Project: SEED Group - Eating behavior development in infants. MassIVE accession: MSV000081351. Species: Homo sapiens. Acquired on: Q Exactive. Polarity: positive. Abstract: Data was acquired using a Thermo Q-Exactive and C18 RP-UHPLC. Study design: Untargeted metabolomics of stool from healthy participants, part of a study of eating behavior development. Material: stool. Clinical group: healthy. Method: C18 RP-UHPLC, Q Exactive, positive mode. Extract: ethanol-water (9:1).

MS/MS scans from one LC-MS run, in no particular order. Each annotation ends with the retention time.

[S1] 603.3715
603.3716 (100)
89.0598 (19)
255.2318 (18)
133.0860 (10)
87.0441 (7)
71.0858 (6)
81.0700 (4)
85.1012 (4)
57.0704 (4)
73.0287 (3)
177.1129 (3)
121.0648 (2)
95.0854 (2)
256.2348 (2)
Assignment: Likely formula C29H56O11 ([M+Na]+, ion C29H56NaO11+). Another ion of the same compound would help confirm this. (p = 0.91). Observed at 7.1 min.
Assigned peaks: m/z 57.0704 C4H9+; m/z 71.0858 C5H11+; m/z 73.0287 C3H5O2+; m/z 81.0700 C6H9+; m/z 85.1012 C6H13+; m/z 87.0441 C4H7O2+; m/z 89.0598 C4H9O2+; m/z 95.0854 C7H11+; m/z 121.0648 C8H9O+; m/z 177.1129 C8H17O4+; m/z 255.2318 C16H31O2+; m/z 603.3716 C29H56NaO11+ (precursor)

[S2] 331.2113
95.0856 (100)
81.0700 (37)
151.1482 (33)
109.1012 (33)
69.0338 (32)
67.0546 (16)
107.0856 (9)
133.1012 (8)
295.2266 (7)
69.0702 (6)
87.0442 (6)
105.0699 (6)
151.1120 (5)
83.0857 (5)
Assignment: Likely formula C17H30O6 ([M+H]+, ion C17H31O6+). (p = 0.97). Observed at 5.9 min.
Assigned peaks: m/z 67.0546 C5H7+; m/z 69.0338 C4H5O+; m/z 69.0702 C5H9+; m/z 81.0700 C6H9+; m/z 83.0857 C6H11+; m/z 87.0442 C4H7O2+; m/z 95.0856 C7H11+; m/z 105.0699 C8H9+; m/z 107.0856 C8H11+; m/z 109.1012 C8H13+; m/z 151.1120 C10H15O+; m/z 151.1482 C11H19+

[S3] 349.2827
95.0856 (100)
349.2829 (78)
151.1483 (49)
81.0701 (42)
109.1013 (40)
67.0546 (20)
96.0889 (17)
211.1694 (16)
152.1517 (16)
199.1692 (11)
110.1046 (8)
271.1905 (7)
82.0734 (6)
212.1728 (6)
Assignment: Likely formula C19H38N2O2 ([M+Na]+, ion C19H38N2NaO2+). Likely class: Carboximidic acids and derivatives. Another ion of the same compound would help confirm this. (p = 0.92). Observed at 6.0 min.
Assigned peaks: m/z 67.0546 C5H7+; m/z 81.0701 C6H9+; m/z 95.0856 C7H11+; m/z 109.1013 C8H13+; m/z 151.1483 C11H19+; m/z 199.1692 C12H23O2+; m/z 211.1694 C13H23O2+; m/z 349.2829 C19H38N2NaO2+ (precursor)

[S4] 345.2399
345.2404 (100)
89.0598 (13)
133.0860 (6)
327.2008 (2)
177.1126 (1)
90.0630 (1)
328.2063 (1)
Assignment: Composition C20H34NaO3+; not identified further. Another ion of the same compound would help confirm this. (p = 0.92). Observed at 7.7 min.

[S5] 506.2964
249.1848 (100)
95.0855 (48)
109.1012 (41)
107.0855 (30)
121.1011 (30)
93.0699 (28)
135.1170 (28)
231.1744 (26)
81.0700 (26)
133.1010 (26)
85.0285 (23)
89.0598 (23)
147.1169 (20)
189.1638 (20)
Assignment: Likely formula C24H40O10 ([M+NH4]+, ion C24H44NO10+). (p = 0.99). Observed at 5.4 min.
Assigned peaks: m/z 81.0700 C6H9+; m/z 85.0285 C4H5O2+; m/z 89.0598 C4H9O2+; m/z 93.0699 C7H9+; m/z 95.0855 C7H11+; m/z 107.0855 C8H11+; m/z 109.1012 C8H13+; m/z 135.1170 C10H15+; m/z 147.1169 C11H15+; m/z 189.1638 C14H21+; m/z 231.1744 C16H23O+; m/z 249.1848 C16H25O2+

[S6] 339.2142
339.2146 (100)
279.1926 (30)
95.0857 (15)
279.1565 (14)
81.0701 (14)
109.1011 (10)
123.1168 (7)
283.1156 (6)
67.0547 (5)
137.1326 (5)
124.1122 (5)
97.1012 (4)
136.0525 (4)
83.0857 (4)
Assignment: Likely formula C17H32O5 ([M+Na]+, ion C17H32NaO5+). (p = 0.95). Observed at 5.6 min.
Assigned peaks: m/z 67.0547 C5H7+; m/z 81.0701 C6H9+; m/z 83.0857 C6H11+; m/z 95.0857 C7H11+; m/z 97.1012 C7H13+; m/z 109.1011 C8H13+; m/z 123.1168 C9H15+; m/z 136.0525 C8H8O2+•; m/z 137.1326 C10H17+; m/z 279.1565 C14H24NaO4+; m/z 279.1926 C15H28NaO3+; m/z 339.2146 C17H32NaO5+ (precursor)
